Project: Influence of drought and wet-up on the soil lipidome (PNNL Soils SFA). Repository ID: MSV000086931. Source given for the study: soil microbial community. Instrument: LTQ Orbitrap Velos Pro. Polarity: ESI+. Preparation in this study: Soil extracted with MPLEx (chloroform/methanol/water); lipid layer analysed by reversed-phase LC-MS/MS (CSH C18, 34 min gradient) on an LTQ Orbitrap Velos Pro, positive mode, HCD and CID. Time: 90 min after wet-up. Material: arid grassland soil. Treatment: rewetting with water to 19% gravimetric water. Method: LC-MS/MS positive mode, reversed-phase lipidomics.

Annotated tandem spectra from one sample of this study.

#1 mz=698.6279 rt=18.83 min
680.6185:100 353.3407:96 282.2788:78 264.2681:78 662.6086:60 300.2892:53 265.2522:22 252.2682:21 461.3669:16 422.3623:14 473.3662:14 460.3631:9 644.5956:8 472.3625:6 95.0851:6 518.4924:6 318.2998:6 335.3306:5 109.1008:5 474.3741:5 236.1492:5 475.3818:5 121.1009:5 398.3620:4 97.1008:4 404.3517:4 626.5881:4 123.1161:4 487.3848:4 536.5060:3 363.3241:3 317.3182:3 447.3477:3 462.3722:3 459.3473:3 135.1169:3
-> Likely formula C42H83NO6 ([M+H]+, ion C42H84NO6+). Estimated probability 0.99.
Peaks:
680.6185: C42H82NO5+ (loss of H2O)
662.6086: C42H80NO4+ (loss of 2 H2O)
644.5956: C42H78NO3+ (loss of 3 H2O)
472.3625: C26H50NO6+
460.3631: C25H50NO6+
398.3620: C24H48NO3+
353.3407: C23H45O2+
335.3306: C23H43O+
318.2998: C18H40NO3+
300.2892: C18H38NO2+
282.2788: C18H36NO+
265.2522: C18H33O+
264.2681: C18H34N+
252.2682: C17H34N+
236.1492: C10H22NO5+
121.1009: C9H13+
109.1008: C8H13+
95.0851: C7H11+

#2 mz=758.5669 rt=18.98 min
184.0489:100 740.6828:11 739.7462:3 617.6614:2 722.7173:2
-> The ion is C42H81NO8P+. Likely class: Glycerophospholipids. Estimated probability 0.96.

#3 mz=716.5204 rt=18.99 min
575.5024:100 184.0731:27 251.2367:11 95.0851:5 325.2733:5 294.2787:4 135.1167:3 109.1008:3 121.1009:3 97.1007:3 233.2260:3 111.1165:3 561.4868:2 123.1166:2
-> The ion is C39H75NO8P+. Estimated probability 1.00.
Peaks:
575.5024: C37H67O4+
325.2733: C20H37O3+
294.2787: C19H36NO+
251.2367: C17H31O+
184.0731: C5H15NO4P+
95.0851: C7H11+

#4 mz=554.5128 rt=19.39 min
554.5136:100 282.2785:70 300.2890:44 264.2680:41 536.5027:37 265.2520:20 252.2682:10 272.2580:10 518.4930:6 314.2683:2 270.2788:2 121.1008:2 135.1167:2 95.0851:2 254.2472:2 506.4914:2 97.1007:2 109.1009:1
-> The ion is C34H68NO4+. Estimated probability 0.99.
Peaks:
554.5136: C34H68NO4+ precursor
536.5027: C34H66NO3+ (loss of H2O)
518.4930: C34H64NO2+ (loss of 2 H2O)
300.2890: C18H38NO2+
282.2785: C18H36NO+
272.2580: C16H34NO2+
265.2520: C18H33O+
264.2680: C18H34N+
252.2682: C17H34N+

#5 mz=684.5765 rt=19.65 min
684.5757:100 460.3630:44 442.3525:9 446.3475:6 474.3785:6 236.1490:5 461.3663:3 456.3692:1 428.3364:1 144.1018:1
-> Level 3: DGTS 30:0 | C40H77NO7 | [M+H]+.
Peaks:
684.5757: C40H78NO7+ precursor
474.3785: C26H52NO6+
460.3630: C25H50NO6+
446.3475: C24H48NO6+
442.3525: C25H48NO5+
236.1490: C10H22NO5+

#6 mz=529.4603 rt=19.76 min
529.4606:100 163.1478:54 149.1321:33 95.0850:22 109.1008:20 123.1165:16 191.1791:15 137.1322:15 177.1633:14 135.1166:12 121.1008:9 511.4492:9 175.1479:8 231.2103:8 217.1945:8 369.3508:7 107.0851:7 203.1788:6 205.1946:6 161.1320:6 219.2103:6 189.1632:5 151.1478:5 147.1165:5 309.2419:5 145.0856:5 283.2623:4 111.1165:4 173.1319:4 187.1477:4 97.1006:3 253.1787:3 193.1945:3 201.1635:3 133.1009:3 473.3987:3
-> Likely formula C35H60O3 ([M+H]+, ion C35H61O3+). Likely class: Prenol lipids. Estimated probability 0.71.
Peaks:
529.4606: C35H61O3+ precursor
511.4492: C35H59O2+ (loss of H2O)
473.3987: C31H53O3+ (loss of C4H8)
369.3508: C27H45+
309.2419: C19H33O3+
283.2623: C18H35O2+
253.1787: C15H25O3+
231.2103: C17H27+
219.2103: C16H27+
217.1945: C16H25+
205.1946: C15H25+
203.1788: C15H23+
201.1635: C15H21+
193.1945: C14H25+
191.1791: C14H23+
189.1632: C14H21+
187.1477: C14H19+
177.1633: C13H21+
175.1479: C13H19+
173.1319: C13H17+
163.1478: C12H19+
161.1320: C12H17+
151.1478: C11H19+
149.1321: C11H17+
147.1165: C11H15+
145.0856: C7H13O3+
137.1322: C10H17+
135.1166: C10H15+
133.1009: C10H13+
123.1165: C9H15+
121.1008: C9H13+
111.1165: C8H15+
109.1008: C8H13+
107.0851: C8H11+
97.1006: C7H13+
95.0850: C7H11+

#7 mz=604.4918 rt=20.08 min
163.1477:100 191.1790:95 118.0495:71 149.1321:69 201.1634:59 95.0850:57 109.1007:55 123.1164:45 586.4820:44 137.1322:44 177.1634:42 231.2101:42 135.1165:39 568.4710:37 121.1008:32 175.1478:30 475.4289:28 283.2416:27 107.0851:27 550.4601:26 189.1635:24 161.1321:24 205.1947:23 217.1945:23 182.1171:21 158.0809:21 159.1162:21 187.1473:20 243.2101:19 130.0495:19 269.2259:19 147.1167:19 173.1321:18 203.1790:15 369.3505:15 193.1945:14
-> Likely formula C37H65NO5 ([M+H]+, ion C37H66NO5+). Estimated probability 0.97.
Peaks:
586.4820: C37H64NO4+ (loss of H2O)
568.4710: C37H62NO3+ (loss of 2 H2O)
550.4601: C37H60NO2+ (loss of 3 H2O)
475.4289: C35H55+
369.3505: C27H45+
283.2416: C21H31+
269.2259: C20H29+
243.2101: C18H27+
231.2101: C17H27+
217.1945: C16H25+
205.1947: C15H25+
203.1790: C15H23+
201.1634: C15H21+
193.1945: C14H25+
191.1790: C14H23+
189.1635: C14H21+
187.1473: C14H19+
182.1171: C10H16NO2+
177.1634: C13H21+
175.1478: C13H19+
173.1321: C13H17+
163.1477: C12H19+
161.1321: C12H17+
159.1162: C12H15+
158.0809: C7H12NO3+
149.1321: C11H17+
147.1167: C11H15+
137.1322: C10H17+
135.1165: C10H15+
130.0495: C5H8NO3+
123.1164: C9H15+
121.1008: C9H13+
118.0495: C4H8NO3+
109.1007: C8H13+
107.0851: C8H11+
95.0850: C7H11+

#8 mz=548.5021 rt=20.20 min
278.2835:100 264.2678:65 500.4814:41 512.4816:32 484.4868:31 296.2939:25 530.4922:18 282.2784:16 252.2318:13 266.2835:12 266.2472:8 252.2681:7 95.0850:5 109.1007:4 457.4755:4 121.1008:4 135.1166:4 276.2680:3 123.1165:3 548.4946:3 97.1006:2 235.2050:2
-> ceramide; Cer 35:3;O2; C35H65NO3; [M+H]+.
Peaks:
530.4922: C35H64NO2+ (loss of H2O)
512.4816: C35H62NO+ (loss of 2 H2O)
500.4814: C34H62NO+ (loss of CH4O2)
484.4868: C34H62N+ (loss of CH2O2 + H2O)
296.2939: C19H38NO+
282.2784: C18H36NO+
278.2835: C19H36N+
266.2835: C18H36N+
266.2472: C17H32NO+
264.2678: C18H34N+
252.2681: C17H34N+
252.2318: C16H30NO+
109.1007: C8H13+
95.0850: C7H11+

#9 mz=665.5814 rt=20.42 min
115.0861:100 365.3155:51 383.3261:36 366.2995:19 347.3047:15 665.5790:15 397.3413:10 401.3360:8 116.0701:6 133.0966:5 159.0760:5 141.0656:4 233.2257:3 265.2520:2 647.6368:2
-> Likely formula C40H76N2O5 ([M+H]+, ion C40H77N2O5+). Likely class: Carboxylic acids and derivatives. Estimated probability 0.99.
Peaks:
665.5790: C40H77N2O5+ precursor
401.3360: C22H45N2O4+
397.3413: C23H45N2O3+
383.3261: C22H43N2O3+
366.2995: C22H40NO3+
365.3155: C22H41N2O2+
347.3047: C22H39N2O+
159.0760: C6H11N2O3+
133.0966: C5H13N2O2+
116.0701: C5H10NO2+
115.0861: C5H11N2O+
Possible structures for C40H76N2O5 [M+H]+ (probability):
CCCCCCCCC=CCCCCCCCC(=O)OC(CCCCCCCCCCCCCC)CC(=O)NC(CCCN)C(=O)O (in silico) 18%
CCCCCCCCC=CCCCCCCCC(=O)OC(CCCCCCCC)CCCCCCCC(=O)NC(CCCN)C(=O)O 9%
other 73%

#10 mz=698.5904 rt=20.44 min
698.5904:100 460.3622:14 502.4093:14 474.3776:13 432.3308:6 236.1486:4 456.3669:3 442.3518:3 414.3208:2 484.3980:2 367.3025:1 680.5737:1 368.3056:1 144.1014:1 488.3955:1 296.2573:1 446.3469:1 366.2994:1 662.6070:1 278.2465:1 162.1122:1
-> DGTS or DGTA betaine lipid; DGTS 31:0; C41H79NO7; [M+H]+.
Peaks:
698.5904: C41H80NO7+ precursor
502.4093: C28H56NO6+
488.3955: C27H54NO6+
484.3980: C28H54NO5+
474.3776: C26H52NO6+
460.3622: C25H50NO6+
456.3669: C26H50NO5+
446.3469: C24H48NO6+
442.3518: C25H48NO5+
432.3308: C23H46NO6+
414.3208: C23H44NO5+
366.2994: C22H40NO3+
296.2573: C18H34NO2+
278.2465: C18H32NO+
236.1486: C10H22NO5+
144.1014: C7H14NO2+

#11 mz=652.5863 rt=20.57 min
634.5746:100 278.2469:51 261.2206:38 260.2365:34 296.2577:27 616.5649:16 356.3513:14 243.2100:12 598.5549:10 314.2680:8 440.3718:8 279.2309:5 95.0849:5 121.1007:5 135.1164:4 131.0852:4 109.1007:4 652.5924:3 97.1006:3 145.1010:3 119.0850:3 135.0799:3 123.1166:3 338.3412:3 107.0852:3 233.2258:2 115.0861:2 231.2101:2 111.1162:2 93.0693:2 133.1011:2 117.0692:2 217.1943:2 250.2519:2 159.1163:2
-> Likely formula C40H77NO5 ([M+H]+, ion C40H78NO5+). Estimated probability 0.99.
Peaks:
652.5924: C40H78NO5+ precursor
634.5746: C40H76NO4+ (loss of H2O)
616.5649: C40H74NO3+ (loss of 2 H2O)
598.5549: C40H72NO2+ (loss of 3 H2O)
440.3718: C26H50NO4+
356.3513: C22H46NO2+
314.2680: C18H36NO3+
296.2577: C18H34NO2+
279.2309: C18H31O2+
278.2469: C18H32NO+
261.2206: C18H29O+
260.2365: C18H30N+
243.2100: C18H27+
135.1164: C10H15+
131.0852: C10H11+
121.1007: C9H13+
109.1007: C8H13+
95.0849: C7H11+

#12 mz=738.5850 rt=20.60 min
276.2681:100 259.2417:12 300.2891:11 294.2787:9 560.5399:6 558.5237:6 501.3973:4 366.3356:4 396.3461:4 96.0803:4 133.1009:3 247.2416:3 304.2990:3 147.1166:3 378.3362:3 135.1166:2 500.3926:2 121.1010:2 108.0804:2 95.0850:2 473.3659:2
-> Likely formula C43H79NO8 ([M+H]+, ion C43H80NO8+). Estimated probability 0.98.
Peaks:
560.5399: C37H70NO2+
558.5237: C37H68NO2+
300.2891: C18H38NO2+
294.2787: C19H36NO+
276.2681: C19H34N+
259.2417: C19H31+
